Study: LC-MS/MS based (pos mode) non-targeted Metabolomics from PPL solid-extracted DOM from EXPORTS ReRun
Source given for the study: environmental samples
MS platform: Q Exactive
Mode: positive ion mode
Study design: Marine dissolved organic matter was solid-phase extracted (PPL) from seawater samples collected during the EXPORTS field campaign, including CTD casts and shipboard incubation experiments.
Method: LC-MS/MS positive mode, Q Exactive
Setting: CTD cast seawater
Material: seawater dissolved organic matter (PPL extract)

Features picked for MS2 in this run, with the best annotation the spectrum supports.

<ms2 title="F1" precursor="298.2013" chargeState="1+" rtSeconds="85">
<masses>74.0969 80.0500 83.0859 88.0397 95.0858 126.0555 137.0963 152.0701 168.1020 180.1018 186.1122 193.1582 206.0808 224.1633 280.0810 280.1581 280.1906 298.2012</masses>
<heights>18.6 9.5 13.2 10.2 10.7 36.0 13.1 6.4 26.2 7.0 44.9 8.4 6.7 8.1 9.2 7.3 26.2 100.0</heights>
<assignment>"C4H12N+" "C5H6N+" "C6H11+" "C3H6NO2+" "C7H11+" "C6H8NO2+" "C9H13O+" "C8H10NO2+" "C9H14NO2+" "C10H14NO2+" "C9H16NO3+" "" "" "" "" "" "" "precursor"</assignment>
</ms2>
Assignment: The ion is C16H28NO4+.

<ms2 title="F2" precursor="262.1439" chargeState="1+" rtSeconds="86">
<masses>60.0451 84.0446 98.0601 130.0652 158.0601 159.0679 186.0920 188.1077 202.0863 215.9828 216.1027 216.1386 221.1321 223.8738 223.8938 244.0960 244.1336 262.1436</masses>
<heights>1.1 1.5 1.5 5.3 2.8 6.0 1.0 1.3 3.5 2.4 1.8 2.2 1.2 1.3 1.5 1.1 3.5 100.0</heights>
<assignment>"C2H6NO+" "C4H6NO+" "C5H8NO+" "C9H8N+" "C10H8NO+" "C10H9NO+•" "C12H12NO+" "C12H14NO+" "C12H12NO2+" "" "C13H14NO2+" "C14H18NO+" "" "" "" "" "C15H18NO2+" "precursor"</assignment>
</ms2>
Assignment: The ion is C15H20NO3+.

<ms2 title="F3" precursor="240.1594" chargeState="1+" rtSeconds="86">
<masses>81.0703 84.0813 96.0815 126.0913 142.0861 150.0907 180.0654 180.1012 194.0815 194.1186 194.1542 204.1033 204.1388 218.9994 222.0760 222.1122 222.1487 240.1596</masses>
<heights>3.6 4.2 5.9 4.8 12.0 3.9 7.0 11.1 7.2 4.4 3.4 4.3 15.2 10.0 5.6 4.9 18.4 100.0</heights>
<assignment>"C6H9+" "C5H10N+" "C6H10N+" "C7H12NO+" "C7H12NO2+" "" "" "" "" "C11H16NO2+" "C12H20NO+" "" "C13H18NO+" "" "" "" "C13H20NO2+" "precursor"</assignment>
</ms2>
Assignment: The ion is C13H22NO3+.

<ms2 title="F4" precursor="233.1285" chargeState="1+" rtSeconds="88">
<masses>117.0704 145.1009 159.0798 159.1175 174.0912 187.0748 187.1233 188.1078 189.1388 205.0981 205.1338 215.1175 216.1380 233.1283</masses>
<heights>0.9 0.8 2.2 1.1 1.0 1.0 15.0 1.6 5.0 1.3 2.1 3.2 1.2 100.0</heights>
<assignment>"C9H9+" "C11H13+" "" "C12H15+" "C11H12NO+" "" "C12H15N2+" "C12H14NO+" "C12H17N2+" "C11H13N2O2+" "C12H17N2O+" "" "" "precursor"</assignment>
</ms2>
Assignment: The ion is C13H17N2O2+.

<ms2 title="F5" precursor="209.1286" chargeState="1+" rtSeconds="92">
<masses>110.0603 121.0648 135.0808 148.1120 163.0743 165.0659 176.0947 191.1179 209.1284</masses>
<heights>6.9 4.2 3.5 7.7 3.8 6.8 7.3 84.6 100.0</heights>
<assignment>"C6H8NO+" "C8H9O+" "C9H11O+" "C10H14N+" "" "C8H9N2O2+" "" "C11H15N2O+" "precursor"</assignment>
</ms2>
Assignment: The ion is C11H17N2O2+.

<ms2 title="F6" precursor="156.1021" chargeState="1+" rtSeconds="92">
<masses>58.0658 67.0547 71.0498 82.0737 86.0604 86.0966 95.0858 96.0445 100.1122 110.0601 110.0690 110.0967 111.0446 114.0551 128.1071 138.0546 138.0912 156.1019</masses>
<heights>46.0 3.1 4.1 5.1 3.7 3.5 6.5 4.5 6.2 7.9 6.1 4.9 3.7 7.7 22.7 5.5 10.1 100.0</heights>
<assignment>"C3H8N+" "C5H7+" "C4H7O+" "" "C4H8NO+" "C5H12N+" "C7H11+" "C5H6NO+" "C6H14N+" "C6H8NO+" "" "C7H12N+" "C6H7O2+" "C5H8NO2+" "C7H14NO+" "" "C8H12NO+" "precursor"</assignment>
</ms2>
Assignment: The ion is C8H14NO2+.

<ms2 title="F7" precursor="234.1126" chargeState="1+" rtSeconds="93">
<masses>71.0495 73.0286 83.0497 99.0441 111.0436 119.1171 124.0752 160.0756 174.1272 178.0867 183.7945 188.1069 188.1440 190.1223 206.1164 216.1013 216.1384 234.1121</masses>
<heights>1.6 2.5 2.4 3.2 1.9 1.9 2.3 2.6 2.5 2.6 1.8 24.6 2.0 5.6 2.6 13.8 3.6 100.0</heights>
<assignment>"C4H7O+" "C3H5O2+" "C5H7O+" "C5H7O2+" "C6H7O2+" "" "C7H10NO+" "C10H10NO+" "" "C10H12NO2+" "" "C12H14NO+" "" "C12H16NO+" "" "" "" "precursor"</assignment>
</ms2>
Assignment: The ion is C13H16NO3+.

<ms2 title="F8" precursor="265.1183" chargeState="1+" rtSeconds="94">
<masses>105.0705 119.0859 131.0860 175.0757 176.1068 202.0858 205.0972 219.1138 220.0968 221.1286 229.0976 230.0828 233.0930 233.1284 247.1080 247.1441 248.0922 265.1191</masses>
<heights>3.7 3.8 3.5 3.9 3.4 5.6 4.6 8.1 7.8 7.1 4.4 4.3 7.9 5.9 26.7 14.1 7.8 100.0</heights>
<assignment>"C8H9+" "C9H11+" "C10H11+" "C11H11O2+" "C11H14NO+" "" "C11H13N2O2+" "C12H15N2O2+" "C12H14NO3+" "C12H17N2O2+" "C13H13N2O2+" "C13H12NO3+" "C12H13N2O3+" "" "C13H15N2O3+" "" "C13H14NO4+" "precursor"</assignment>
</ms2>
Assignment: The ion is C13H17N2O4+.

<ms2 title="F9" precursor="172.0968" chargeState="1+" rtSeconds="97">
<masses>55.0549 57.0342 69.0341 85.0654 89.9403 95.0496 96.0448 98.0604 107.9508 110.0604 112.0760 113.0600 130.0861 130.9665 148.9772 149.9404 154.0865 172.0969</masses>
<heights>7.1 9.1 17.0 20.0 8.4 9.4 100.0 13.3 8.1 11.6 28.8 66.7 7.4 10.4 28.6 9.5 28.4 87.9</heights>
<assignment>"C4H7+" "C3H5O+" "C4H5O+" "C5H9O+" "" "C6H7O+" "C5H6NO+" "C5H8NO+" "" "C6H8NO+" "C6H10NO+" "C6H9O2+" "C6H12NO2+" "" "" "" "C8H12NO2+" "precursor"</assignment>
</ms2>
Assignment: The ion is C8H14NO3+.

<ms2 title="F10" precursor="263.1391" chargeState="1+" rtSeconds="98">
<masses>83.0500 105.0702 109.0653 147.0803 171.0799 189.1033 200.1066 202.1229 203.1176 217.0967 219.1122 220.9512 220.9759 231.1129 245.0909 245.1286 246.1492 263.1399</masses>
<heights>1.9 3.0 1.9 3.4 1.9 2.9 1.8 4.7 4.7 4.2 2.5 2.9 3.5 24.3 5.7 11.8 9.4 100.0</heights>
<assignment>"C5H7O+" "C8H9+" "C7H9O+" "C10H11O+" "" "C11H13N2O+" "" "C13H16NO+" "C12H15N2O+" "" "" "" "" "C13H15N2O2+" "" "C14H17N2O2+" "" "precursor"</assignment>
</ms2>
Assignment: The ion is C14H19N2O3+.

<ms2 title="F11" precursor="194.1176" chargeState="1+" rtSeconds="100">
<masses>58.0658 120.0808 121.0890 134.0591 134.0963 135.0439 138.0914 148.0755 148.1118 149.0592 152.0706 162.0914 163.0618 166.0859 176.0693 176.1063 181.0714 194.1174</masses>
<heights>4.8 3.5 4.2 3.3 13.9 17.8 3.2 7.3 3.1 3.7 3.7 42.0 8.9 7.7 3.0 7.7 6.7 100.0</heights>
<assignment>"C3H8N+" "C8H10N+" "C8H11N+•" "" "C9H12N+" "C8H7O2+" "C8H12NO+" "C9H10NO+" "C10H14N+" "C9H9O2+" "C8H10NO2+" "C10H12NO+" "" "C9H12NO2+" "" "" "" "precursor"</assignment>
</ms2>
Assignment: The ion is C11H16NO2+.

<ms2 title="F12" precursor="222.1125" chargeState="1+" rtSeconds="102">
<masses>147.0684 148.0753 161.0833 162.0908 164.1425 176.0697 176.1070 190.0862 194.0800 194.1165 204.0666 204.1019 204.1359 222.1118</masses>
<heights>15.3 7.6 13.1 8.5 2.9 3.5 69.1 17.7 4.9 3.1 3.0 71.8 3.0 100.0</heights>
<assignment>"C9H9NO+•" "C9H10NO+" "C10H11NO+•" "" "" "" "C11H14NO+" "C11H12NO2+" "" "" "" "C12H14NO2+" "" "precursor"</assignment>
</ms2>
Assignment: Likely formula C12H15NO3 ([M+H]+, ion C12H16NO3+).

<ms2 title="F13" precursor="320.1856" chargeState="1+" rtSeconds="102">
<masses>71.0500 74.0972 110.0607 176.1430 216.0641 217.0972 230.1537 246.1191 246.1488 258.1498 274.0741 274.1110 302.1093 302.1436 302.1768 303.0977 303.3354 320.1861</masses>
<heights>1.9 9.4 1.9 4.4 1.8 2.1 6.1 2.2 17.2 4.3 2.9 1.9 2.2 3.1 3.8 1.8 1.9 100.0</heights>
<assignment>"C4H7O+" "C4H12N+" "C6H8NO+" "C12H18N+" "" "" "C15H20NO+" "" "C15H20NO2+" "C16H20NO2+" "" "" "" "" "C18H24NO3+" "" "" "precursor"</assignment>
</ms2>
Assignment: The ion is C18H26NO4+.

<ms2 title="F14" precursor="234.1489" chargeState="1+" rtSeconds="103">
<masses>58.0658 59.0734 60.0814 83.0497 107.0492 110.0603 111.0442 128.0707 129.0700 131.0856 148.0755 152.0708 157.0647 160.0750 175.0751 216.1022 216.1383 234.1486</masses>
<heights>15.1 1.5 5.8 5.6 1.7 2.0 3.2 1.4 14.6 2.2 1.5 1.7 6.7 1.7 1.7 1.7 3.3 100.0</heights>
<assignment>"C3H8N+" "" "C3H10N+" "C5H7O+" "C7H7O+" "C6H8NO+" "C6H7O2+" "C6H10NO2+" "C10H9+" "C10H11+" "C9H10NO+" "C8H10NO2+" "C11H9O+" "" "C11H11O2+" "" "C14H18NO+" "precursor"</assignment>
</ms2>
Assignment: The ion is C14H20NO2+.

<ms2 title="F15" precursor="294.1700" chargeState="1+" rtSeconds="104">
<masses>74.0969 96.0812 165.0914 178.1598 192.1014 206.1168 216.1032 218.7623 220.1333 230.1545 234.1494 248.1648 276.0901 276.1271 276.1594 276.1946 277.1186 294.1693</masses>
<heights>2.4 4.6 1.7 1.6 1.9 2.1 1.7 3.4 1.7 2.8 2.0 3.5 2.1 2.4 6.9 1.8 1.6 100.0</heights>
<assignment>"C4H12N+" "C6H10N+" "C10H13O2+" "C12H20N+" "" "" "C13H14NO2+" "" "C13H18NO2+" "C15H20NO+" "C14H20NO2+" "C15H22NO2+" "" "" "C16H22NO3+" "" "" "precursor"</assignment>
</ms2>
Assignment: The ion is C16H24NO4+.

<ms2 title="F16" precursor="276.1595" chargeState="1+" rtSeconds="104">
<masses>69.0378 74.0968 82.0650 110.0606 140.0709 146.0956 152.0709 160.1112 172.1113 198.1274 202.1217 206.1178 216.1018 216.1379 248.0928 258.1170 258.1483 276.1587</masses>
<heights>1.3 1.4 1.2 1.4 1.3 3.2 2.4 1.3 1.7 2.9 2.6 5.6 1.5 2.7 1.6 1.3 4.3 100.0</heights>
<assignment>"" "C4H12N+" "C5H8N+" "C6H8NO+" "C7H10NO2+" "" "C8H10NO2+" "" "" "C14H16N+" "" "C12H16NO2+" "C13H14NO2+" "" "" "" "" "precursor"</assignment>
</ms2>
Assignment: The ion is C16H22NO3+.
Ranked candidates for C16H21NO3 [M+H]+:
- Annotine, CC12CC34C5CCCN3CC=CC4(O)C1CC5OC2=O, p=0.09
- COC(=O)C1C(c2ccccc2)CC2C(O)CC1N2C, p=0.03
- none of these, p=0.88

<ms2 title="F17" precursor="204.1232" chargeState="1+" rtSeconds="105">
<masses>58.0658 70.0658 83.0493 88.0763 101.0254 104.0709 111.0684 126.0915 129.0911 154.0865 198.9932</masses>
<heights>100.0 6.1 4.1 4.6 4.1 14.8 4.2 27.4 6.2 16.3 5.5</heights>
<assignment>"C3H8N+" "C4H8N+" "C5H7O+" "C4H10NO+" "" "C4H10NO2+" "" "C7H12NO+" "C7H13O2+" "C8H12NO2+" ""</assignment>
</ms2>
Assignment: The ion is C9H18NO4+. Class: Carboxylic acids and derivatives.

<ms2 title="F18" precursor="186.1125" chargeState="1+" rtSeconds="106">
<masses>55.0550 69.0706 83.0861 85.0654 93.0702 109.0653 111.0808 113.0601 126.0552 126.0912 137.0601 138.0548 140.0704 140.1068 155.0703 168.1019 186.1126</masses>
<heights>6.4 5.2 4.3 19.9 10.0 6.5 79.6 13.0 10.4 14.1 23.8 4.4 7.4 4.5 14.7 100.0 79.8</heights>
<assignment>"C4H7+" "C5H9+" "C6H11+" "C5H9O+" "C7H9+" "C7H9O+" "C7H11O+" "C6H9O2+" "C6H8NO2+" "C7H12NO+" "C8H9O2+" "C7H8NO2+" "C7H10NO2+" "C8H14NO+" "C8H11O3+" "C9H14NO2+" "precursor"</assignment>
</ms2>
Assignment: The ion is C9H16NO3+.

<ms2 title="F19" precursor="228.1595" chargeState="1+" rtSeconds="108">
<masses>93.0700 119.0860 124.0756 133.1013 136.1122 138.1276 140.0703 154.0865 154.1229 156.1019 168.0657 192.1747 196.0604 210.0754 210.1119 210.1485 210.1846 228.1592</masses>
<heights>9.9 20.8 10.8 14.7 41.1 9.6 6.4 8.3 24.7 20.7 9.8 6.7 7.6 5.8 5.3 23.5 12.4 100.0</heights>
<assignment>"C7H9+" "C9H11+" "C7H10NO+" "C10H13+" "C9H14N+" "C9H16N+" "C7H10NO2+" "C8H12NO2+" "C9H16NO+" "C8H14NO2+" "" "" "" "" "" "" "" "precursor"</assignment>
</ms2>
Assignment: Likely formula C12H21NO3 ([M+H]+, ion C12H22NO3+).

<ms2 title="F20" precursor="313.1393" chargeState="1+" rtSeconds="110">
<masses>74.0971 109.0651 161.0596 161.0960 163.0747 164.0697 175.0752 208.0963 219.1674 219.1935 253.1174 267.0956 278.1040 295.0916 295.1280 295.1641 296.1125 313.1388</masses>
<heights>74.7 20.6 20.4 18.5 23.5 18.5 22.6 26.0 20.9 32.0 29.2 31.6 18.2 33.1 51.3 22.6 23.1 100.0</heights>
<assignment>"C4H12N+" "C7H9O+" "C10H9O2+" "C11H13O+" "" "" "C11H11O2+" "" "" "" "" "" "C14H16NO5+" "" "" "" "" "precursor"</assignment>
</ms2>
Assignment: The ion is C14H21N2O6+. Another ion of the same compound would help confirm this.
